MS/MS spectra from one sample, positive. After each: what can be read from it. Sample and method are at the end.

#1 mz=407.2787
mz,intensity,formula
389.269,11,C24H37O4+ (loss of H2O)
371.258,28,C24H35O3+ (loss of 2 H2O)
354.251,13,
353.248,100,C24H33O2+ (loss of 3 H2O)
335.236,30,C24H31O+ (loss of H8O4)
325.252,7,C23H33O+ (loss of CH6O4)
317.226,7,C24H29+ (loss of H10O5)
307.241,48,C23H31+ (loss of CH8O5)
271.169,10,
245.153,10,C16H21O2+ (loss of C8H18O3)
243.138,56,
231.174,9,C16H23O+ (loss of C8H16O4)
227.143,7,
225.164,7,
213.164,19,C16H21+ (loss of C8H18O5)
199.148,10,C15H19+
197.132,13,C15H17+
159.117,7,C12H15+
147.117,12,C11H15+
145.101,11,C11H13+
109.101,8,C8H13+
95.085,8,C7H11+
ID: 3-alpha-7-beta-12-keto, C24H38O5, [M+H]+, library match (level 2). SMILES C1(=O)CC2C(C(O)CC3CC(O)CCC32C)C2CCC(C(C)CCC(=O)O)C12C. (Lipids and lipid-like molecules / Steroids and steroid derivatives). Eluted at 4.6 min.

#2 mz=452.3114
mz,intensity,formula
452.312,100,precursor
407.307,3,
406.307,20,C23H40N3O3+ (loss of CH2O2)
165.091,3,C10H13O2+
156.077,32,C6H10N3O2+
139.050,5,C6H7N2O2+
133.101,3,
125.096,4,C8H13O+
123.055,3,C6H7N2O+
119.085,3,C9H11+
112.087,6,C5H10N3+
110.071,61,C5H8N3+
109.101,4,C8H13+
107.086,4,C8H11+
97.101,4,C7H13+
95.085,5,C7H11+
95.060,8,C5H7N2+
93.070,4,C7H9+
81.070,5,C6H9+
70.065,4,C4H8N+
69.070,3,C5H9+
67.055,3,C5H7+
ID: C24H42N3O5+; most likely C24H41N3O5 as [M+H]+. No structure assigned. Likely class: Carboxylic acids and derivatives. Confidence 0.88. Eluted at 4.6 min.
Ranked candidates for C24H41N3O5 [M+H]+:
O=C(O)CCCCCCCCCCCCCCCCC(=O)NC(Cc1cnc[nH]1)C(=O)O (in silico) 9%
O=C(CCCCCCCC1OC1CCCCCCCCO)NC(Cc1cnc[nH]1)C(=O)O (in silico) 5%
not listed 86%

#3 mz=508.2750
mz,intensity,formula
371.206,3,
191.143,32,C13H19O+
173.132,9,C13H17+
147.117,11,C11H15+
145.101,8,C11H13+
143.070,3,
135.080,3,
133.101,3,
131.085,7,C10H11+
119.085,5,C9H11+
117.070,5,C9H9+
109.065,4,C7H9O+
107.086,3,
105.070,4,C8H9+
97.065,3,
95.085,8,C7H11+
93.070,4,C7H9+
91.054,3,
83.049,100,C5H7O+
81.070,4,
79.054,2,
67.055,2,
ID: C23H42NO11+; most likely C23H38O11 as [M+NH4]+. No structure assigned. Confidence 0.90. Eluted at 4.6 min.

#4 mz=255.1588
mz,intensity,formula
255.159,8,precursor
196.141,6,
195.138,100,C12H19O2+ (loss of C2H4O2)
193.158,3,
191.143,4,
167.143,9,C11H19O+ (loss of C3H4O3)
153.091,3,
151.148,12,C11H19+ (loss of C3H4O4)
149.133,13,C11H17+ (loss of C3H6O4)
139.075,13,C8H11O2+ (loss of C6H12O2)
137.096,7,C9H13O+ (loss of C5H10O3)
135.080,4,C9H11O+ (loss of C5H12O3)
125.096,5,C8H13O+ (loss of C6H10O3)
111.080,3,
109.101,20,C8H13+ (loss of C6H10O4)
107.085,4,
95.085,9,C7H11+ (loss of C7H12O4)
93.070,3,
89.060,3,
85.028,7,C4H5O2+ (loss of C10H18O2)
83.086,3,
57.070,9,C4H9+ (loss of C10H14O4)
ID: Ion formula C14H23O4+; adduct and structure open. Confidence 0.99. Eluted at 4.6 min.

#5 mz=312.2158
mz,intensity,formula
312.216,31,precursor
254.147,2,
253.143,37,C14H21O4+ (loss of C3H9N)
169.122,20,C10H17O2+ (loss of C7H13NO2)
151.112,17,C10H15O+ (loss of C7H15NO3)
144.102,3,
133.101,3,
123.117,13,C9H15+ (loss of C8H15NO4)
109.101,2,
109.065,2,
95.049,4,C6H7O+
93.070,2,
86.032,1,
85.028,100,C4H5O2+
83.049,1,
81.070,11,C6H9+
81.033,2,
79.054,1,
69.070,3,
67.054,4,
60.081,4,C3H10N+
ID: acylcarnitine; CAR 10:2; C17H29NO4; [M+H]+. Eluted at 4.7 min.

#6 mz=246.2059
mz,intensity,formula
229.156,2,
228.232,3,
218.212,8,C12H28NO2+ (loss of CO)
212.128,2,
185.209,2,
185.173,6,
184.206,42,C12H26N+ (loss of CH2O3)
184.170,100,C11H22NO+ (loss of C2H6O2)
181.134,4,
164.107,3,
156.175,13,C10H22N+ (loss of C3H6O3)
129.139,2,
106.086,3,
100.076,2,
88.076,3,
86.096,19,C5H12N+ (loss of C8H16O3)
84.081,11,C5H10N+ (loss of C8H18O3)
72.045,16,C3H6NO+ (loss of C10H22O2)
71.086,5,C5H11+ (loss of C8H17NO3)
70.065,3,
58.066,3,
57.070,7,C4H9+ (loss of C9H19NO3)
ID: C13H28NO3+; most likely C13H27NO3 as [M+H]+. No structure assigned. Confidence 0.95. Eluted at 4.7 min.
Ranked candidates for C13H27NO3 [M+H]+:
CCCCCCCCN(C=O)CCOCCO (in silico) 14%
N-[2-(2-hydroxyethoxy)ethyl]nonanamide, CCCCCCCCC(=O)NCCOCCO 8%
not listed 78%

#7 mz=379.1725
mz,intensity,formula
379.173,100,precursor
320.154,7,
319.151,73,C16H24NaO5+ (loss of C2H4O2)
259.130,15,C14H20NaO3+ (loss of C4H8O4)
199.109,7,C12H16NaO+ (loss of C6H12O6)
181.159,6,C12H21O+ (loss of C6H7NaO6)
177.127,10,C12H17O+
163.148,7,C12H19+
159.117,19,C12H15+
135.117,7,C10H15+
133.101,9,
131.085,6,C10H11+
121.101,9,C9H13+
119.085,10,C9H11+
107.085,9,C8H11+
99.080,9,C6H11O+
97.065,6,C6H9O+
95.085,8,C7H11+
93.070,22,C7H9+
85.065,7,C5H9O+
81.070,13,C6H9+
71.049,9,C4H7O+
ID: C18H28NaO7+; most likely C18H28O7 as [M+Na]+. No structure assigned. Confidence 0.97. Eluted at 4.7 min.

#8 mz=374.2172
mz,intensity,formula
237.148,21,C14H21O3+ (loss of C4H11NO4)
193.122,23,C12H17O2+ (loss of C6H15NO5)
177.127,100,C12H17O+ (loss of C6H15NO6)
159.117,91,C12H15+
147.117,31,C11H15+
135.117,34,C10H15+
133.101,50,
131.086,26,C10H11+
127.039,19,C6H7O3+
121.065,18,C8H9O+
119.085,69,C9H11+
117.070,18,C9H9+
107.085,26,C8H11+
105.070,19,C8H9+
97.028,26,C5H5O2+
95.049,45,C6H7O+
93.070,51,C7H9+
91.054,25,C7H7+
85.065,19,C5H9O+
85.028,38,C4H5O2+
81.070,20,C6H9+
71.049,20,C4H7O+
ID: C18H32NO7+; most likely C18H28O7 as [M+NH4]+. No structure assigned. Confidence 0.96. Eluted at 4.7 min.

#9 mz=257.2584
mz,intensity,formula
257.259,81,precursor
241.235,3,
240.232,30,C15H30NO+ (loss of NH3)
234.951,4,
184.169,1,C11H22NO+ (loss of C4H11N)
172.170,2,C10H22NO+ (loss of C5H11N)
155.143,9,C10H19O+ (loss of C5H14N2)
137.132,1,C10H17+ (loss of C5H16N2O)
107.049,1,
103.123,10,C5H15N2+ (loss of C10H18O)
95.085,4,C7H11+ (loss of C8H22N2O)
87.100,2,
86.096,100,C5H12N+ (loss of C10H21NO)
85.101,3,C6H13+ (loss of C9H20N2O)
85.028,1,
81.070,4,C6H9+ (loss of C9H24N2O)
71.086,5,C5H11+ (loss of C10H22N2O)
69.070,4,C5H9+ (loss of C10H24N2O)
67.055,1,C5H7+ (loss of C10H26N2O)
57.070,3,C4H9+
ID: [M+H]+ of C15H32N2O; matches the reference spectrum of CCCCCCCCCC(=O)NCCCCCN. Eluted at 4.7 min.

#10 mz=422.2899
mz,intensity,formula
422.292,33,precursor
387.272,10,
386.269,96,C24H36NO3+ (loss of 2 H2O)
369.265,13,
368.259,98,C24H34NO2+ (loss of 3 H2O)
353.247,9,
351.230,10,
350.248,30,C24H32NO+ (loss of H8O4)
332.237,12,C24H30N+ (loss of H10O5)
308.184,11,
299.200,14,
268.205,12,
209.132,12,C16H17+
185.132,9,C14H17+
147.117,11,C11H15+
145.101,11,C11H13+
133.101,12,
119.085,12,C9H11+
107.085,11,C8H11+
95.085,12,C7H11+
81.070,11,C6H9+
70.065,100,C4H8N+
ID: C24H40NO5+; most likely C24H39NO5 as [M+H]+. No structure assigned. Likely class: Steroids and steroid derivatives. Confidence 0.84. Eluted at 4.7 min.
Ranked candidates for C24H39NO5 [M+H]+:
CC(CCC(=O)O)C1CCC2C3C(O)CC4CC(O)CCC4(C)C3CC(=O)NC12C 6%
CC(CCC(=O)O)C1CCC2C3C(=NO)CC4CC(O)CCC4(C)C3CC(O)C12C (in silico) 6%
CC(CCC(=O)O)C1CCC2C3C(O)CC4CC(=NO)CCC4(C)C3CC(O)C12C (in silico) 4%
not listed 84%

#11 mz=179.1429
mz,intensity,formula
179.143,94,precursor
174.985,34,
162.136,7,
161.132,100,C12H17+ (loss of H2O)
135.117,36,C10H15+ (loss of C2H4O)
133.101,31,
123.080,7,C8H11O+ (loss of C4H8)
121.101,17,C9H13+ (loss of C3H6O)
119.086,50,C9H11+ (loss of C3H8O)
107.086,16,C8H11+ (loss of C4H8O)
105.070,25,C8H9+ (loss of C4H10O)
97.065,6,C6H9O+ (loss of C6H10)
95.085,49,C7H11+ (loss of C5H8O)
93.070,24,C7H9+ (loss of C5H10O)
91.054,16,C7H7+ (loss of C5H12O)
83.049,6,C5H7O+ (loss of C7H12)
81.070,27,C6H9+ (loss of C6H10O)
79.054,11,C6H7+ (loss of C6H12O)
69.070,8,C5H9+ (loss of C7H10O)
67.055,12,C5H7+ (loss of C7H12O)
57.034,7,C3H5O+ (loss of C9H14)
56.965,12,
ID: Ion formula C12H19O+; adduct and structure open. Confidence 1.00. Eluted at 4.8 min.

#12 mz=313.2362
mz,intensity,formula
295.226,100,C18H31O3+ (loss of H2O)
277.216,73,C18H29O2+ (loss of 2 H2O)
169.122,38,C10H17O2+ (loss of C8H16O2)
163.112,23,C11H15O+ (loss of C7H18O3)
161.133,16,C12H17+ (loss of C6H16O4)
151.112,22,C10H15O+ (loss of C8H18O3)
147.117,25,C11H15+ (loss of C7H18O4)
141.127,83,C9H17O+ (loss of C9H16O3)
135.117,22,C10H15+ (loss of C8H18O4)
133.101,27,
121.101,16,C9H13+ (loss of C9H20O4)
109.101,23,C8H13+
107.086,23,C8H11+
99.080,49,C6H11O+
95.085,27,C7H11+
93.070,26,C7H9+
85.028,24,C4H5O2+
83.086,16,C6H11+
81.070,32,C6H9+
72.081,24,
71.086,54,C5H11+
67.055,30,C5H7+
ID: Ion formula C18H33O4+; adduct and structure open. Confidence 1.00. Eluted at 4.8 min.

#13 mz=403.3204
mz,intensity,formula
385.310,100,C26H41O2+ (loss of H2O)
367.299,19,C26H39O+ (loss of 2 H2O)
349.289,21,C26H37+ (loss of 3 H2O)
253.195,30,
239.179,17,
227.179,20,C17H23+ (loss of C9H20O3)
215.179,16,C16H23+ (loss of C10H20O3)
213.164,21,C16H21+ (loss of C10H22O3)
199.148,14,C15H19+
161.132,17,C12H17+
159.117,27,C12H15+
147.117,22,C11H15+
145.101,36,C11H13+
135.117,19,C10H15+
133.101,17,
129.091,30,C7H13O2+
121.101,17,C9H13+
119.085,15,C9H11+
109.101,19,C8H13+
107.085,19,C8H11+
95.085,32,C7H11+
81.070,19,C6H9+
ID: Ion formula C26H43O3+; adduct and structure open. Likely class: Steroids and steroid derivatives. Confidence 1.00. Eluted at 4.8 min.

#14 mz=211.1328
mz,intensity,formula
211.131,15,precursor
193.122,44,C12H17O2+ (loss of H2O)
175.112,13,C12H15O+ (loss of 2 H2O)
165.127,28,C11H17O+ (loss of CH2O2)
151.112,10,C10H15O+ (loss of C2H4O2)
151.075,10,C9H11O2+ (loss of C3H8O)
147.117,100,C11H15+ (loss of CH2O2 + H2O)
141.055,7,C7H9O3+ (loss of C5H10)
137.060,14,C8H9O2+ (loss of C4H10O)
133.101,55,
119.085,12,C9H11+ (loss of C3H8O3)
109.065,10,C7H9O+ (loss of C5H10O2)
107.086,8,C8H11+ (loss of C4H8O3)
105.070,23,C8H9+ (loss of C4H10O3)
97.065,6,C6H9O+ (loss of C6H10O2)
95.085,9,C7H11+ (loss of C5H8O3)
93.070,8,C7H9+ (loss of C5H10O3)
91.054,15,C7H7+ (loss of C5H12O3)
81.070,18,C6H9+ (loss of C6H10O3)
69.070,15,C5H9+ (loss of C7H10O3)
67.055,10,C5H7+ (loss of C7H12O3)
55.055,6,C4H7+ (loss of C8H12O3)
ID: Ion formula C12H19O3+; adduct and structure open. Confidence 1.00. Eluted at 4.8 min.

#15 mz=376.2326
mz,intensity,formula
299.184,5,C16H27O5+ (loss of C2H7NO2)
239.164,16,C14H23O3+ (loss of C4H11NO4)
179.143,14,C12H19O+ (loss of C6H15NO6)
162.136,6,
161.132,100,C12H17+
135.117,5,C10H15+
133.101,25,
122.104,3,
121.101,65,C9H13+
119.085,15,C9H11+
109.101,7,C8H13+
107.085,3,
105.070,18,C8H9+
97.065,2,
95.085,4,C7H11+
93.070,11,C7H9+
91.054,2,
85.065,2,
81.070,6,C6H9+
79.054,8,C6H7+
71.049,3,
67.054,2,
ID: C18H34NO7+; most likely C18H30O7 as [M+NH4]+. No structure assigned. Confidence 1.00. Eluted at 4.8 min.

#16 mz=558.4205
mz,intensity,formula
447.347,2,
233.175,4,C12H25O4+
175.133,14,C9H19O3+
118.094,1,
117.091,39,C6H13O2+
115.075,5,C6H11O2+
101.096,2,
99.080,2,
60.053,1,
59.050,100,C3H7O+
57.034,8,C3H5O+
ID: Best structure, with high confidence: PPG (9), CC(O)COC(C)COC(C)COC(C)COC(C)COC(C)COC(C)COC(C)COC(C)CO (C27H56O10, [M+NH4]+). Likely class: Organooxygen compounds. Confidence 0.97. Eluted at 4.8 min.
Ranked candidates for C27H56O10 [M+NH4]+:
PPG (9), CC(O)COC(C)COC(C)COC(C)COC(C)COC(C)COC(C)COC(C)COC(C)CO 97%
not listed 3%

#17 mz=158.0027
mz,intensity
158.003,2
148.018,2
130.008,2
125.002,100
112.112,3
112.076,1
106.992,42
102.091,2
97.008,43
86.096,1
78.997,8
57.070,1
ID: Not annotated. Eluted at 4.9 min.

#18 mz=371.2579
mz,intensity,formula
371.258,100,precursor
354.251,3,
353.247,35,C24H33O2+ (loss of H2O)
335.236,14,C24H31O+ (loss of 2 H2O)
283.205,4,C20H27O+ (loss of C4H8O2)
259.169,5,C17H23O2+ (loss of C7H12O)
245.153,4,C16H21O2+ (loss of C8H14O)
229.159,4,C16H21O+ (loss of C8H14O2)
227.143,3,C16H19O+ (loss of C8H16O2)
225.164,4,C17H21+ (loss of C7H14O3)
211.148,5,C16H19+ (loss of C8H16O3)
199.148,4,C15H19+ (loss of C9H16O3)
197.132,4,C15H17+ (loss of C9H18O3)
185.132,4,C14H17+ (loss of C10H18O3)
159.117,7,C12H15+
157.101,5,C12H13+
145.101,6,C11H13+
133.101,4,
119.085,4,C9H11+
107.085,4,C8H11+
101.060,4,C5H9O2+
95.085,4,C7H11+
ID: Ion formula C24H35O3+; adduct and structure open. Likely class: Steroids and steroid derivatives. May be an in-source fragment. Confidence 1.00. Eluted at 4.9 min.

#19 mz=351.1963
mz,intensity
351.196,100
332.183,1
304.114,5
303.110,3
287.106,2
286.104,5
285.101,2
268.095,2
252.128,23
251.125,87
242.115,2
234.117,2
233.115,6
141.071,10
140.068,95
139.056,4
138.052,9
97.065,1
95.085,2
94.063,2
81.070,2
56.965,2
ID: Unassigned. Eluted at 4.9 min.

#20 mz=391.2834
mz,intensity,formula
373.274,7,
356.267,15,
355.263,100,C24H35O2+ (loss of 2 H2O)
337.252,9,C24H33O+ (loss of 3 H2O)
319.242,6,C24H31+ (loss of H8O4)
245.153,6,C16H21O2+ (loss of C8H18O2)
241.195,6,C18H25+ (loss of C6H14O4)
227.179,7,C17H23+ (loss of C7H16O4)
213.164,26,C16H21+ (loss of C8H18O4)
199.148,7,C15H19+ (loss of C9H20O4)
161.133,9,C12H17+
159.117,13,C12H15+
147.117,9,C11H15+
145.101,10,C11H13+
133.101,9,
121.101,6,C9H13+
119.085,8,C9H11+
107.086,9,C8H11+
105.070,8,C8H9+
95.085,9,C7H11+
93.070,5,
81.070,7,
ID: Neutral formula C24H40O5 ([M+H-H2O]+); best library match cholic acid, SMILES CC(CCC(=O)O)C1CCC2C3C(O)CC4CC(O)CCC4(C)C3CC(O)C12C. Could also be 1,3,12-Trihydroxycholan-24-oic acid (CC(CCC(=O)O)C1CCC2C3CCC4CC(O)CC(O)C4(C)C3CC(O)C12C). Compound class: Steroids and steroid derivatives. Eluted at 4.9 min.

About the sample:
Organism or sample type: Homo sapiens
Mass spectrometer: Q Exactive
Study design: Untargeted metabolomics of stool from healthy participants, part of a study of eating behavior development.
Clinical group: healthy
Method: C18 RP-UHPLC, Q Exactive, positive mode
Material: stool
Extract: ethanol-water (9:1)
Study: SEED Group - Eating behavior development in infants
Tags: Metabolomics
